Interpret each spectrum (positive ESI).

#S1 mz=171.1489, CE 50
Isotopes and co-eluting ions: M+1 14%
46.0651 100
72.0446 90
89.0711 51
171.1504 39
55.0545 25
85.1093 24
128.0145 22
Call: 3-Cyclohexyl-1,1-dimethylurea, CN(C)C(=O)NC1CCCCC1; C9H18N2O, [M+H]+. No standard was run. (p = 0.90). Retention 15.1 min.
Possible structures for C9H18N2O [M+H]+ (probability): 3-Cyclohexyl-1,1-dimethylurea, CN(C)C(=O)NC1CCCCC1 0.90; other 0.10
Assigned peaks: m/z 46.0651 C2H8N+ loss of C7H11NO; m/z 55.0545 C4H7+ loss of C5H12N2O; m/z 72.0446 C3H6NO+ loss of C6H13N; m/z 89.0711 C3H9N2O+ loss of C6H10; m/z 171.1504 C9H19N2O+ precursor

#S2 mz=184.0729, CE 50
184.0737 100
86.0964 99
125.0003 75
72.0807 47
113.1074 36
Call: Phosphocholine, C[N+](C)(C)CCOP(=O)([O-])O; C5H15NO4P, [M]+. No standard was run. (p = 0.93). Retention 14.9 min.
Possible structures for C5H14NO4P [M]+ (probability): Phosphocholine, C[N+](C)(C)CCOP(=O)([O-])O 0.93; other 0.07
Assigned peaks: m/z 72.0807 C4H10N+ loss of CH5O4P; m/z 86.0964 C5H12N+ loss of H3PO4; m/z 125.0003 C2H6O4P+ loss of C3H9N; m/z 184.0737 C5H15NO4P+ precursor

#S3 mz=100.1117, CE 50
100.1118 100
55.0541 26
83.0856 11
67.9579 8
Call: Composition C6H14N+; not identified further. (p = 0.99). Retention 14.9 min.
Assigned peaks: m/z 55.0541 C4H7+ loss of C2H7N; m/z 83.0856 C6H11+ loss of NH3; m/z 100.1118 C6H14N+ precursor

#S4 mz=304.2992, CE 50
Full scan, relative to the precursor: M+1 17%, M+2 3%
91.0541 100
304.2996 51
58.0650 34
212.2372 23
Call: Composition C21H38N+; not identified further. (p = 1.00). Retention 15.0 min.
Assigned peaks: m/z 58.0650 C3H8N+; m/z 91.0541 C7H7+; m/z 212.2372 C14H30N+ loss of C7H8; m/z 304.2996 C21H38N+ precursor

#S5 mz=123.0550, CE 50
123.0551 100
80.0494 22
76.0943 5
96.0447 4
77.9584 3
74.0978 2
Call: Ion C6H7N2O+, likely [M+H]+ of C6H6N2O; structure open. (p = 0.98). Retention 15.1 min.
Possible structures for C6H6N2O [M+H]+ (probability): Nicotinamide, NC(=O)c1cccnc1 0.30; Isonicotinamide, NC(=O)c1ccncc1 0.28; other 0.42
Assigned peaks: m/z 80.0494 C5H6N+ loss of HNCO; m/z 96.0447 C5H6NO+ loss of HCN; m/z 123.0551 C6H7N2O+ precursor

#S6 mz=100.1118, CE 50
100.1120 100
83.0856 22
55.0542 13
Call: Composition C6H14N+; not identified further. (p = 1.00). Retention 14.8 min.
Assigned peaks: m/z 55.0542 C4H7+ loss of C2H7N; m/z 83.0856 C6H11+ loss of NH3; m/z 100.1120 C6H14N+ precursor

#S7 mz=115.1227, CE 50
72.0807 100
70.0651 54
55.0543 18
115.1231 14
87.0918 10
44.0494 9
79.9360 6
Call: Ion C6H15N2+, likely [M+H]+ of C6H14N2; structure open. (p = 0.74). Retention 15.0 min.
Possible structures for C6H14N2 [M+H]+ (probability): 2,4,5-trimethylimidazolidine, CC1NC(C)C(C)N1 0.05; 2-methyl-1,3-diazepane, CC1NCCCCN1 0.04; N'-ethenylbutane-1,4-diamine, C=CNCCCCN 0.04; 2-(aziridin-1-yl)-2-methylpropan-1-amine, CC(C)(CN)N1CC1 0.03; other 0.84
Assigned peaks: m/z 44.0494 C2H6N+ loss of C4H9N; m/z 55.0543 C4H7+ loss of C2H8N2; m/z 70.0651 C4H8N+ loss of C2H7N; m/z 72.0807 C4H10N+ loss of C2H5N; m/z 87.0918 C4H11N2+ loss of C2H4; m/z 115.1231 C6H15N2+ precursor

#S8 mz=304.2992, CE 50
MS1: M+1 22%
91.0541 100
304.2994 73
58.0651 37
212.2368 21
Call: [M]+ of C21H38N: Benzododecinium, CCCCCCCCCCCC[N+](C)(C)Cc1ccccc1, or an isomer much like it. (p = 0.97). Retention 14.9 min.
Possible structures for C21H38N [M]+ (probability): Benzododecinium, CCCCCCCCCCCC[N+](C)(C)Cc1ccccc1 0.97; other 0.03
Assigned peaks: m/z 58.0651 C3H8N+; m/z 91.0541 C7H7+; m/z 212.2368 C14H30N+ loss of C7H8; m/z 304.2994 C21H38N+ precursor

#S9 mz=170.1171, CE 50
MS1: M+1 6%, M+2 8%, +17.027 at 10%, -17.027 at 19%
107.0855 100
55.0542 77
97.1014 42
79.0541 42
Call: Composition C9H16NO2+; not identified further. (p = 1.00). Retention 14.9 min.
Assigned peaks: m/z 55.0542 C4H7+ loss of C5H9NO2; m/z 79.0541 C6H7+ loss of C3H9NO2; m/z 97.1014 C7H13+ loss of C2H3NO2; m/z 107.0855 C8H11+ loss of CH5NO2

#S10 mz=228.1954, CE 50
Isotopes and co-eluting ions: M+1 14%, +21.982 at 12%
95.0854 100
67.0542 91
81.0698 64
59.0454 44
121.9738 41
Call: Composition C13H26NO2+; not identified further. (p = 0.99). Retention 14.8 min.
Assigned peaks: m/z 67.0542 C5H7+ loss of C8H19NO2; m/z 81.0698 C6H9+ loss of C7H17NO2; m/z 95.0854 C7H11+ loss of C6H15NO2

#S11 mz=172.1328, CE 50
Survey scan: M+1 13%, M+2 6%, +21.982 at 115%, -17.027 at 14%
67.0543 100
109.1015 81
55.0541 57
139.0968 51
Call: Composition C9H18NO2+; not identified further. (p = 1.00). Retention 15.0 min.
Assigned peaks: m/z 55.0541 C4H7+ loss of C5H11NO2; m/z 67.0543 C5H7+ loss of C4H11NO2; m/z 109.1015 C8H13+ loss of CH5NO2

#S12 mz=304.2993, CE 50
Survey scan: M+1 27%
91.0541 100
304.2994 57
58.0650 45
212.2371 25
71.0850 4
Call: Composition C21H38N+; not identified further. (p = 1.00). Retention 14.9 min.
Assigned peaks: m/z 58.0650 C3H8N+; m/z 71.0850 C5H11+; m/z 91.0541 C7H7+; m/z 212.2371 C14H30N+ loss of C7H8; m/z 304.2994 C21H38N+ precursor

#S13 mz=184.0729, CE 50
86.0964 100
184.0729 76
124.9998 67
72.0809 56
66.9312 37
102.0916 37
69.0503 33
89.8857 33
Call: Composition C5H15NO4P+; not identified further. Class: Organic phosphoric acids and derivatives. (p = 1.00). Retention 15.0 min.
Assigned peaks: m/z 72.0809 C4H10N+ loss of CH5O4P; m/z 86.0964 C5H12N+ loss of H3PO4; m/z 102.0916 C5H12NO+ loss of H3O3P; m/z 124.9998 C2H6O4P+ loss of C3H9N; m/z 184.0729 C5H15NO4P+ precursor

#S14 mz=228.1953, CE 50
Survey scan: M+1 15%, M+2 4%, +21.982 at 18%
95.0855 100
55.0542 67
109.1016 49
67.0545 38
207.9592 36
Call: Composition C13H26NO2+; not identified further. (p = 0.99). Retention 14.9 min.
Assigned peaks: m/z 55.0542 C4H7+ loss of C9H19NO2; m/z 67.0545 C5H7+ loss of C8H19NO2; m/z 95.0855 C7H11+ loss of C6H15NO2; m/z 109.1016 C8H13+ loss of C5H13NO2

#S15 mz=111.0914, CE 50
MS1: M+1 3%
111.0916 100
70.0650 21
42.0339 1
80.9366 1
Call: Composition C6H11N2+; not identified further. (p = 0.99). Retention 14.8 min.
Assigned peaks: m/z 42.0339 C2H4N+ loss of C4H7N; m/z 70.0650 C4H8N+ loss of C2H3N; m/z 111.0916 C6H11N2+ precursor

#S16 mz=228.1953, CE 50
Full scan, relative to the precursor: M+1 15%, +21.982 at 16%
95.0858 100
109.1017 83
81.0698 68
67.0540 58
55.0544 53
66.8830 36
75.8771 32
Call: Composition C13H26NO2+; not identified further. (p = 1.00). Retention 15.0 min.
Assigned peaks: m/z 55.0544 C4H7+ loss of C9H19NO2; m/z 67.0540 C5H7+ loss of C8H19NO2; m/z 81.0698 C6H9+ loss of C7H17NO2; m/z 95.0858 C7H11+ loss of C6H15NO2; m/z 109.1017 C8H13+ loss of C5H13NO2

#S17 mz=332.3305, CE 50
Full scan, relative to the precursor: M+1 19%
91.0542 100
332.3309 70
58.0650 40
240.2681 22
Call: Composition C23H42N+; not identified further. Class: Benzene and substituted derivatives. (p = 1.00). Retention 15.0 min.
Assigned peaks: m/z 58.0650 C3H8N+; m/z 91.0542 C7H7+; m/z 240.2681 C16H34N+ loss of C7H8; m/z 332.3309 C23H42N+ precursor

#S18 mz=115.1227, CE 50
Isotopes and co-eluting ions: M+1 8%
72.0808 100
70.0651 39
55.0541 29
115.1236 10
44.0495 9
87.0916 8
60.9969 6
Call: Ion C6H15N2+, likely [M+H]+ of C6H14N2; structure open. (p = 0.74). Retention 14.8 min.
Possible structures for C6H14N2 [M+H]+ (probability): 2,4,5-trimethylimidazolidine, CC1NC(C)C(C)N1 0.05; 2-methyl-1,3-diazepane, CC1NCCCCN1 0.04; N'-ethenylbutane-1,4-diamine, C=CNCCCCN 0.04; 2-(aziridin-1-yl)-2-methylpropan-1-amine, CC(C)(CN)N1CC1 0.03; other 0.84
Assigned peaks: m/z 44.0495 C2H6N+ loss of C4H9N; m/z 55.0541 C4H7+ loss of C2H8N2; m/z 70.0651 C4H8N+ loss of C2H7N; m/z 72.0808 C4H10N+ loss of C2H5N; m/z 87.0916 C4H11N2+ loss of C2H4; m/z 115.1236 C6H15N2+ precursor

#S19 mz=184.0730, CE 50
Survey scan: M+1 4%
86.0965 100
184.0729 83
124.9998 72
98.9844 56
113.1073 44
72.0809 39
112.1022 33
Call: Phosphocholine, C[N+](C)(C)CCOP(=O)([O-])O; C5H15NO4P, [M]+. No standard was run. (p = 0.92). Retention 14.8 min.
Possible structures for C5H14NO4P [M]+ (probability): Phosphocholine, C[N+](C)(C)CCOP(=O)([O-])O 0.92; other 0.08
Assigned peaks: m/z 72.0809 C4H10N+ loss of CH5O4P; m/z 86.0965 C5H12N+ loss of H3PO4; m/z 98.9844 H4O4P+ loss of C5H11N; m/z 124.9998 C2H6O4P+ loss of C3H9N; m/z 184.0729 C5H15NO4P+ precursor

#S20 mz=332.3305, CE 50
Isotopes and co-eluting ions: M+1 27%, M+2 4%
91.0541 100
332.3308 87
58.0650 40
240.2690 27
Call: [M]+ of C23H42N: Benzyl-dimethyl-tetradecylammonium, CCCCCCCCCCCCCC[N+](C)(C)Cc1ccccc1, or an isomer much like it. Class: Benzene and substituted derivatives. (p = 0.97). Retention 14.9 min.
Possible structures for C23H42N [M]+ (probability): Benzyl-dimethyl-tetradecylammonium, CCCCCCCCCCCCCC[N+](C)(C)Cc1ccccc1 0.97; other 0.03
Assigned peaks: m/z 58.0650 C3H8N+; m/z 91.0541 C7H7+; m/z 240.2690 C16H34N+ loss of C7H8; m/z 332.3308 C23H42N+ precursor

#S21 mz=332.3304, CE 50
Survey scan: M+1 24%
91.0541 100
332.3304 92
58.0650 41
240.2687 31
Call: Composition C23H42N+; not identified further. (p = 1.00). Retention 14.9 min.
Assigned peaks: m/z 58.0650 C3H8N+; m/z 91.0541 C7H7+; m/z 240.2687 C16H34N+ loss of C7H8; m/z 332.3304 C23H42N+ precursor

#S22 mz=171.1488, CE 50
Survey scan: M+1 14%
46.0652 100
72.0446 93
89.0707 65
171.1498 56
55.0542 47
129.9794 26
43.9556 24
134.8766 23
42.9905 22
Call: Ion C9H19N2O+, likely [M+H]+ of C9H18N2O; structure open. (p = 0.96). Retention 14.8 min.
Possible structures for C9H18N2O [M+H]+ (probability): 3-Cyclohexyl-1,1-dimethylurea, CN(C)C(=O)NC1CCCCC1 0.30; other 0.70
Assigned peaks: m/z 46.0652 C2H8N+ loss of C7H11NO; m/z 55.0542 C4H7+ loss of C5H12N2O; m/z 72.0446 C3H6NO+ loss of C6H13N; m/z 89.0707 C3H9N2O+ loss of C6H10; m/z 171.1498 C9H19N2O+ precursor

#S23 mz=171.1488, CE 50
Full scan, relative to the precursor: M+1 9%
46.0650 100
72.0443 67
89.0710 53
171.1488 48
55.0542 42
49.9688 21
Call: Ion C9H19N2O+, likely [M+H]+ of C9H18N2O; structure open. Class: Organic carbonic acids and derivatives. (p = 0.99). Retention 15.0 min.
Possible structures for C9H18N2O [M+H]+ (probability): 3-Cyclohexyl-1,1-dimethylurea, CN(C)C(=O)NC1CCCCC1 0.31; other 0.69
Assigned peaks: m/z 46.0650 C2H8N+ loss of C7H11NO; m/z 55.0542 C4H7+ loss of C5H12N2O; m/z 72.0443 C3H6NO+ loss of C6H13N; m/z 89.0710 C3H9N2O+ loss of C6H10; m/z 171.1488 C9H19N2O+ precursor

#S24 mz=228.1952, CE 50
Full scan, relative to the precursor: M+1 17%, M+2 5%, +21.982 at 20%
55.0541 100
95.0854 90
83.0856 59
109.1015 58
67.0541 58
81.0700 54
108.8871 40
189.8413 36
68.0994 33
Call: Composition C13H26NO2+; not identified further. (p = 1.00). Retention 15.0 min.
Assigned peaks: m/z 55.0541 C4H7+ loss of C9H19NO2; m/z 67.0541 C5H7+ loss of C8H19NO2; m/z 81.0700 C6H9+ loss of C7H17NO2; m/z 83.0856 C6H11+ loss of C7H15NO2; m/z 95.0854 C7H11+ loss of C6H15NO2; m/z 109.1015 C8H13+ loss of C5H13NO2

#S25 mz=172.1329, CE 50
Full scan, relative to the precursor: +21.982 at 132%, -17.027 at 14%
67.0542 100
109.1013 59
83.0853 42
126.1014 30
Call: Composition C9H18NO2+; not identified further. (p = 1.00). Retention 14.8 min.
Assigned peaks: m/z 67.0542 C5H7+ loss of C4H11NO2; m/z 83.0853 C6H11+ loss of C3H7NO2; m/z 109.1013 C8H13+ loss of CH5NO2

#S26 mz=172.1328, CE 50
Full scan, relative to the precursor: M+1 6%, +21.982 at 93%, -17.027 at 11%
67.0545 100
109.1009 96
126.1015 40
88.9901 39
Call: Composition C9H18NO2+; not identified further. (p = 1.00). Retention 15.0 min.
Assigned peaks: m/z 67.0545 C5H7+ loss of C4H11NO2; m/z 109.1009 C8H13+ loss of CH5NO2

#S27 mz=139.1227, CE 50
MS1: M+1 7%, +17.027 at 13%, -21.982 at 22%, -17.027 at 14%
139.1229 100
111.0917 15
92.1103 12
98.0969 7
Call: Composition C8H15N2+; not identified further. (p = 0.94). Retention 14.9 min.
Assigned peaks: m/z 98.0969 C6H12N+ loss of C2H3N; m/z 111.0917 C6H11N2+ loss of C2H4; m/z 139.1229 C8H15N2+ precursor

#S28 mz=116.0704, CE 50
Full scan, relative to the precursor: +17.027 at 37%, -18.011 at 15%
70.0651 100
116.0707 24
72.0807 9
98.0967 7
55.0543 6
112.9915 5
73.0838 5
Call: Proline, O=C(O)C1CCCN1; C5H9NO2, [M+H]+. No standard was run. (p = 0.95). Retention 14.8 min.
Possible structures for C5H9NO2 [M+H]+ (probability): Proline, O=C(O)C1CCCN1 0.95; other 0.05
Assigned peaks: m/z 55.0543 C4H7+ loss of CH3NO2; m/z 70.0651 C4H8N+ pyrrolinium (proline/pyrrolidine immonium); m/z 72.0807 C4H10N+ loss of CO2; m/z 116.0707 C5H10NO2+ precursor

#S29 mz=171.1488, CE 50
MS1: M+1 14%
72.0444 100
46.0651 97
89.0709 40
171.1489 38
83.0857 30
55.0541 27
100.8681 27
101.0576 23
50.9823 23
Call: 3-Cyclohexyl-1,1-dimethylurea, CN(C)C(=O)NC1CCCCC1; C9H18N2O, [M+H]+. No standard was run. (p = 0.91). Retention 14.9 min.
Possible structures for C9H18N2O [M+H]+ (probability): 3-Cyclohexyl-1,1-dimethylurea, CN(C)C(=O)NC1CCCCC1 0.91; other 0.09
Assigned peaks: m/z 46.0651 C2H8N+ loss of C7H11NO; m/z 55.0541 C4H7+ loss of C5H12N2O; m/z 72.0444 C3H6NO+ loss of C6H13N; m/z 83.0857 C6H11+ (*C1CCCCC1); m/z 89.0709 C3H9N2O+ loss of C6H10; m/z 171.1489 C9H19N2O+ precursor

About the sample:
Organism or sample type: Homo sapiens (uninfected)
Mass spectrometer: Thermo Orbitrap Exploris 240
Health: uninfected
Time: 12 h
Material: red blood cells
Treatment: vehicle (DMSO)
Run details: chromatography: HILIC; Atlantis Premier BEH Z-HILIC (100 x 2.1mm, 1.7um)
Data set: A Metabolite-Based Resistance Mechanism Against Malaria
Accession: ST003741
